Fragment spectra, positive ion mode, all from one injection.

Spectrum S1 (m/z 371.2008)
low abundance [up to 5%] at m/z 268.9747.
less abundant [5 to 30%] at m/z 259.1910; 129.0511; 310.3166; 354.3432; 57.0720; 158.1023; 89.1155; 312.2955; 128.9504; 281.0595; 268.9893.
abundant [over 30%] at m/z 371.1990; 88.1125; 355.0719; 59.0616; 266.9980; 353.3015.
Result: Not annotated. RT = 179 s

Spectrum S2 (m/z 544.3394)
low abundance [up to 5%] at m/z 104.1068 [C5H14NO+]; 124.9988 [C2H6O4P+]; 542.6131; 485.2542; 86.0960; 258.1065.
less abundant [5 to 30%] at m/z 184.0726 [C5H15NO4P+]; 526.3281 [C28H49NO6P+ loss of H2O].
abundant [over 30%] at m/z 544.3397 [C28H51NO7P+ (precursor)].
Result: Level 3: LPC 20:4 | C28H50NO7P | [M+H]+. The chain is known only by its carbons and double bonds. RT = 79 s

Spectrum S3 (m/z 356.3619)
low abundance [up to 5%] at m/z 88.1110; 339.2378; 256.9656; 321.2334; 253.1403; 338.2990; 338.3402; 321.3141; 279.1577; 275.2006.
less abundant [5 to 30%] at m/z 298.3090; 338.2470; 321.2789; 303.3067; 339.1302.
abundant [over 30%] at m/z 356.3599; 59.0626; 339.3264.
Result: Not annotated. RT = 220 s

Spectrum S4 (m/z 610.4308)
low abundance [up to 5%] at m/z 593.4064 [C34H57O8+ loss of NH3]; 441.3730 [C30H49O2+ loss of C4H11NO6]; 175.0740 [C11H11O2+]; 575.4041; 141.0180.
less abundant [5 to 30%] at m/z 151.0740; 557.3834 [C34H53O6+ loss of 2 H2O + NH3]; 482.3765 [C32H50O3+•].
abundant [over 30%] at m/z 610.4316 [C34H60NO8+ (precursor)]; 417.3735 [C28H49O2+ loss of C6H11NO6].
Result: C34H60NO8+; most likely C34H56O8 as [M+NH4]+. No structure assigned. RT = 182 s.
Chance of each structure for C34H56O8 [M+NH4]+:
0.19 Cc1c(OC2OC(C(=O)O)C(O)C(O)C2O)cc2c(c1C)OC(C)(CCCC(C)CCCC(C)CCCC(C)C)CC2 (in silico)
0.81 not listed

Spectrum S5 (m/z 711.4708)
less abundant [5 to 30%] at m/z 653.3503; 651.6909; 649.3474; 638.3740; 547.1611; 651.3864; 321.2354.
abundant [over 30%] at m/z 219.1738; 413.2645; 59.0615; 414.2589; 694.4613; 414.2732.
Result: Unassigned. RT = 216 s

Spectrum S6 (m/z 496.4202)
low abundance [up to 5%] at m/z 239.1464; 195.1216.
less abundant [5 to 30%] at m/z 479.3939 [C26H55O7+ loss of NH3]; 133.0857; 89.0602; 177.1120.
abundant [over 30%] at m/z 496.4212 [C26H58NO7+ (precursor)]; 283.1755 [C12H27O7+].
Result: C26H58NO7+; most likely C26H54O7 as [M+NH4]+. No structure assigned. Likely class: Organooxygen compounds. RT = 145 s.
Chance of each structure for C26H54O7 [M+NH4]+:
0.30 3,6,9,12,15,18-Hexaoxadotriacontan-1-ol, CCCCCCCCCCCCCCOCCOCCOCCOCCOCCOCCO
0.07 CCCCCCCCCCCCC(C)OCCOCCOCCOCCOCCOCCO (in silico)
0.63 not listed

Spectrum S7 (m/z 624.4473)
less abundant [5 to 30%] at m/z 607.4229 [C35H59O8+ loss of NH3].
abundant [over 30%] at m/z 431.3892 [C29H51O2+ loss of C6H11NO6]; 624.4489 [C35H62NO8+ (precursor)]; 165.0905 [C10H13O2+].
Result: C35H62NO8+; most likely C35H58O8 as [M+NH4]+. No structure assigned. RT = 192 s.
Chance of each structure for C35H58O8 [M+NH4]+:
0.23 Cc1c(C)c2c(c(C)c1OC1OC(C(=O)O)C(O)C(O)C1O)CCC(C)(CCCC(C)CCCC(C)CCCC(C)C)O2 (in silico)
0.77 not listed

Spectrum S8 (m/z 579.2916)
low abundance [up to 5%] at m/z 487.2850; 562.4437.
less abundant [5 to 30%] at m/z 561.4923.
abundant [over 30%] at m/z 301.1400 [C16H22NaO4+]; 579.2857 [C32H44NaO8+ (precursor)].
Result: Composition C32H44NaO8+; not identified further. RT = 146 s

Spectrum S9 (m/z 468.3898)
low abundance [up to 5%] at m/z 239.1481; 195.1222.
less abundant [5 to 30%] at m/z 133.0854; 89.0602; 177.1116.
abundant [over 30%] at m/z 468.3899 [C24H54NO7+ (precursor)]; 283.1751 [C12H27O7+ loss of C12H27N]; 451.3631 [C24H51O7+ loss of NH3].
Result: C24H54NO7+; most likely C24H50O7 as [M+NH4]+. No structure assigned. RT = 101 s.
Chance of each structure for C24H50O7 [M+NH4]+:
0.45 Hexaethylene glycol monododecyl ether, CCCCCCCCCCCCOCCOCCOCCOCCOCCOCCO
0.04 CCCCCCCCCCC(C)OCCOCCOCCOCCOCCOCCO (in silico)
0.03 CCCCCCCC(CCCC)OCCOCCOCCOCCOCCOCCO
0.48 not listed

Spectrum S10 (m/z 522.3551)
low abundance [up to 5%] at m/z 339.2899 [C21H39O3+ loss of C5H14NO4P]; 124.9994 [C2H6O4P+]; 520.6930; 86.0972; 258.1094; 445.2669.
less abundant [5 to 30%] at m/z 504.3452 [C26H51NO6P+ loss of H2O]; 104.1076 [C5H14NO+].
abundant [over 30%] at m/z 522.3545 [C26H53NO7P+ (precursor)]; 184.0730 [C5H15NO4P+].
Result: lysophosphatidylcholine; LPC 18:1; C26H52NO7P; [M+H]+. RT = 103 s

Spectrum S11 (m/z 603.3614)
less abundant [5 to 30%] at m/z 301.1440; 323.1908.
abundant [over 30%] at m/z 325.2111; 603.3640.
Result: Unassigned. RT = 114 s

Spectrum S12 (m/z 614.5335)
low abundance [up to 5%] at m/z 419.3500; 253.2540; 189.1634; 193.1564; 407.3876; 165.1277; 147.1168; 155.1040; 405.3589.
less abundant [5 to 30%] at m/z 263.2361 [C18H31O+]; 561.4925; 245.2259 [C18H29+].
abundant [over 30%] at m/z 281.2479 [C18H33O2+]; 317.2700; 614.5353 [C36H72NO6+ (precursor)]; 579.4975 [C36H67O5+ loss of H2O + NH3]; 597.5115 [C36H69O6+ loss of NH3]; 299.2573 [C18H35O3+].
Result: Composition C36H72NO6+; not identified further. RT = 177 s

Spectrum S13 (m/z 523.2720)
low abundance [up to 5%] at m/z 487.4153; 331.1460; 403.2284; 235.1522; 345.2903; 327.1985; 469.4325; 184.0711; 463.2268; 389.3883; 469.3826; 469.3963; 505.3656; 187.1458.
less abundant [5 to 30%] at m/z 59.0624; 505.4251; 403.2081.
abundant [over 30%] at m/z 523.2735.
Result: Unknown. RT = 141 s

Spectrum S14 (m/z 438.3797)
low abundance [up to 5%] at m/z 195.1229; 151.0962.
less abundant [5 to 30%] at m/z 133.0857; 89.0605; 177.1117.
abundant [over 30%] at m/z 239.1485 [C10H23O6+ loss of C13H29N]; 438.3790 [C23H52NO6+ (precursor)]; 421.3528 [C23H49O6+ loss of NH3].
Result: C23H52NO6+; most likely C23H48O6 as [M+NH4]+. No structure assigned. RT = 127 s.
Chance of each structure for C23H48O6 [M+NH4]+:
0.20 2-[2-[2-[2-(2-tridecoxyethoxy)ethoxy]ethoxy]ethoxy]ethanol, CCCCCCCCCCCCCOCCOCCOCCOCCOCCO
0.08 CCCCCCCCCCCC(C)OCCOCCOCCOCCOCCO (in silico)
0.03 CC(C)CC(C)CCCC(C)CCOCCOCCOCCOCCOCCO
0.69 not listed

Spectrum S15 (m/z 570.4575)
low abundance [up to 5%] at m/z 512.3611; 327.2017 [C14H31O8+]; 221.1381; 283.1743; 265.1655.
less abundant [5 to 30%] at m/z 133.0856 [C6H13O3+]; 553.4321 [C29H61O9+ loss of NH3]; 177.1113 [C8H17O4+]; 89.0607.
abundant [over 30%] at m/z 570.4580 [C29H64NO9+ (precursor)]; 371.2289 [C16H35O9+ loss of C13H29N].
Result: C29H64NO9+; most likely C29H60O9 as [M+NH4]+. No structure assigned. Likely class: Organooxygen compounds. RT = 115 s.
Chance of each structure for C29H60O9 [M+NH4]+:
0.23 CCCCCCCCCCCC(C)OCCOCCOCCOCCOCCOCCOCCOCCO
0.06 CCCCCCCCCCCCCOCCOCCOCCOCCOCCOCCOCCOCCO
0.03 CCCCCCC(CCCCCC)OCCOCCOCCOCCOCCOCCOCCOCCO (in silico)
0.68 not listed

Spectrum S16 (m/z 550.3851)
low abundance [up to 5%] at m/z 120.0880; 399.2101; 104.1065 [C5H14NO+]; 309.1201; 264.1328; 133.0632; 532.2708; 532.4482; 412.1777; 367.3173; 398.1983; 413.2000; 265.1422.
less abundant [5 to 30%] at m/z 184.0722 [C5H15NO4P+]; 532.3787 [C28H55NO6P+ loss of H2O]; 119.0860 [C9H11+].
abundant [over 30%] at m/z 550.3885 [C28H57NO7P+ (precursor)]; 533.2823.
Result: Lipid: LPC 20:1 (C28H56NO7P, [M+H]+). Double-bond position and branching are not determined. RT = 151 s

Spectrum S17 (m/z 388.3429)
low abundance [up to 5%] at m/z 71.0861; 83.0502.
less abundant [5 to 30%] at m/z 259.1891 [C14H27O4+ loss of C8H19N]; 241.1771; 388.3443 [C22H46NO4+ (precursor)]; 111.0440 [C6H7O2+]; 147.0643 [C6H11O4+]; 101.0602 [C5H9O2+].
abundant [over 30%] at m/z 371.3156 [C22H43O4+ loss of NH3]; 129.0542 [C6H9O3+].
Result: Composition C22H46NO4+; not identified further. RT = 250 s

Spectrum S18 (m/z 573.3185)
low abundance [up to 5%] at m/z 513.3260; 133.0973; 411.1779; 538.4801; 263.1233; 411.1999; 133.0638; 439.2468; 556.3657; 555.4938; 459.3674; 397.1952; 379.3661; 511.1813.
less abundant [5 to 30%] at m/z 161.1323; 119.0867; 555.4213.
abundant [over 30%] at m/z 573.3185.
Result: Unknown. RT = 184 s

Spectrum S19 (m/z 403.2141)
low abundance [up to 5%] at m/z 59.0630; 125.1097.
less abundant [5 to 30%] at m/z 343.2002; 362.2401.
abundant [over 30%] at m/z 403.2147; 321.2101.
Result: No annotation. RT = 148 s

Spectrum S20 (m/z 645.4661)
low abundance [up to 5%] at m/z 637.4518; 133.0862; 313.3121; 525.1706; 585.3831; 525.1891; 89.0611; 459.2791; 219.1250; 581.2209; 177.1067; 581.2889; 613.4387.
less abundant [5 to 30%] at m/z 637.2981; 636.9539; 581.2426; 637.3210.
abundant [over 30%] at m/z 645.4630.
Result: Not annotated. RT = 159 s

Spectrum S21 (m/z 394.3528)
low abundance [up to 5%] at m/z 151.0951.
less abundant [5 to 30%] at m/z 133.0854; 89.0603; 177.1116.
abundant [over 30%] at m/z 195.1225 [C8H19O5+ loss of C13H29N]; 377.3268 [C21H45O5+ loss of NH3]; 394.3535 [C21H48NO5+ (precursor)].
Result: C21H48NO5+; most likely C21H44O5 as [M+NH4]+. No structure assigned. RT = 130 s.
Chance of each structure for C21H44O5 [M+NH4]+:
0.26 2-[2-[2-(2-tridecoxyethoxy)ethoxy]ethoxy]ethanol, CCCCCCCCCCCCCOCCOCCOCCOCCO
0.03 2-[2-[2-[2-(11-methyldodecoxy)ethoxy]ethoxy]ethoxy]ethanol, CC(C)CCCCCCCCCCOCCOCCOCCOCCO
0.71 not listed

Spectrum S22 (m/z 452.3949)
low abundance [up to 5%] at m/z 195.1205; 151.0952.
less abundant [5 to 30%] at m/z 133.0857; 89.0604; 177.1112.
abundant [over 30%] at m/z 239.1481 [C10H23O6+]; 452.3933 [C24H54NO6+ (precursor)]; 435.3681 [C24H51O6+ loss of NH3].
Result: C24H54NO6+; most likely C24H50O6 as [M+NH4]+. No structure assigned. RT = 148 s.
Chance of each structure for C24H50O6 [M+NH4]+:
0.43 CCCCCCCCCCCCCCOCCOCCOCCOCCOCCO
0.05 CCCCCCCCCCCCC(C)OCCOCCOCCOCCOCCO (in silico)
0.52 not listed

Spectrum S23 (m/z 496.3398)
low abundance [up to 5%] at m/z 313.2736 [C19H37O3+ loss of C5H14NO4P]; 124.9993 [C2H6O4P+]; 86.0974; 494.7601; 419.2554; 258.1097; 166.0620.
less abundant [5 to 30%] at m/z 478.3290 [C24H49NO6P+ loss of H2O]; 104.1075 [C5H14NO+].
abundant [over 30%] at m/z 496.3392 [C24H51NO7P+ (precursor)]; 184.0729 [C5H15NO4P+].
Result: [M+H]+ of LPC 16:0, C24H50NO7P (rule-based lipid annotation). RT = 103 s

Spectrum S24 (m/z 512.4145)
low abundance [up to 5%] at m/z 283.1756 [C12H27O7+]; 239.1486; 221.1385.
less abundant [5 to 30%] at m/z 495.3903 [C26H55O8+ loss of NH3]; 133.0855 [C6H13O3+]; 89.0604 [C4H9O2+]; 177.1113 [C8H17O4+].
abundant [over 30%] at m/z 512.4172 [C26H58NO8+ (precursor)]; 327.2025 [C14H31O8+ loss of C12H27N].
Result: C26H58NO8+; most likely C26H54O8 as [M+NH4]+. No structure assigned. RT = 94 s.
Chance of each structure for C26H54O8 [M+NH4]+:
0.18 Dodecylheptaglycol, CCCCCCCCCCCCOCCOCCOCCOCCOCCOCCOCCO
0.07 CCCCCCCCCCC(C)OCCOCCOCCOCCOCCOCCOCCO (in silico)
0.06 CCCCCCCC(CCCC)OCCOCCOCCOCCOCCOCCOCCO
0.69 not listed

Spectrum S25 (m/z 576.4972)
low abundance [up to 5%] at m/z 447.3452 [C28H47O4+ loss of C8H19N]; 261.2222; 137.1319; 173.1318; 417.3790; 209.1510; 191.1383; 123.1154.
less abundant [5 to 30%] at m/z 541.4635 [C36H61O3+ loss of H2O + NH3]; 523.4503 [C36H59O2+ loss of 2 H2O + NH3].
abundant [over 30%] at m/z 576.4984 [C36H66NO4+ (precursor)]; 559.4712 [C36H63O4+ loss of NH3]; 279.2327 [C18H31O2+].
Result: C36H66NO4+; most likely C36H62O4 as [M+NH4]+. No structure assigned. RT = 239 s

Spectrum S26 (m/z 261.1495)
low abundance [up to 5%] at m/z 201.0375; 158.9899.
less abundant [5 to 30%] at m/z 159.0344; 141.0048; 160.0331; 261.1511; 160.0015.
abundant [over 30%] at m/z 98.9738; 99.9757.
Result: Unassigned. RT = 186 s

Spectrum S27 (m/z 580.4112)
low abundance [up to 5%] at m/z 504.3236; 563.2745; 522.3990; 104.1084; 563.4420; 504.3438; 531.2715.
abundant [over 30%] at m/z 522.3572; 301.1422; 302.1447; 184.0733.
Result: No confident match or formula. RT = 94 s

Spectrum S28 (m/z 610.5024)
low abundance [up to 5%] at m/z 417.3340; 373.3531; 539.4597; 265.2171; 445.3244; 185.1199.
less abundant [5 to 30%] at m/z 435.3479 [C27H47O4+ loss of C9H21NO2]; 279.2280; 510.3523; 389.3475; 547.4799; 403.3638; 539.4420 [C36H59O3+ loss of H9NO3]; 463.3315.
abundant [over 30%] at m/z 575.4697 [C36H63O5+ loss of H2O + NH3]; 593.4798 [C36H65O6+ loss of NH3]; 557.4562 [C36H61O4+ loss of 2 H2O + NH3]; 610.5090 [C36H68NO6+ (precursor)].
Result: C36H68NO6+; most likely C36H64O6 as [M+NH4]+. No structure assigned. RT = 114 s

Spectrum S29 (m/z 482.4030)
low abundance [up to 5%] at m/z 239.1461; 465.2126; 195.1219; 465.2343; 124.9995; 429.3346; 86.0971; 480.8705; 221.1427.
less abundant [5 to 30%] at m/z 133.0862; 104.1077; 89.0609; 177.1112; 184.0725; 235.1488; 331.1437.
abundant [over 30%] at m/z 283.1761 [C12H27O7+ loss of C13H29N]; 465.3776 [C25H53O7+ loss of NH3].
Result: C25H56NO7+; most likely C25H52O7 as [M+NH4]+. No structure assigned. RT = 115 s.
Chance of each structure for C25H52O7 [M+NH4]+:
0.22 CCCCCCCCCCCCCOCCOCCOCCOCCOCCOCCO
0.10 CCCCCCCCCCCC(C)OCCOCCOCCOCCOCCOCCO (in silico)
0.68 not listed

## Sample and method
Organism or sample type: Homo sapiens
Clinical group: Diabetic
Material: plasma
Method: reversed-phase LC-MS QTOF positive mode
Neuropathy: Neuropathy
Dataset: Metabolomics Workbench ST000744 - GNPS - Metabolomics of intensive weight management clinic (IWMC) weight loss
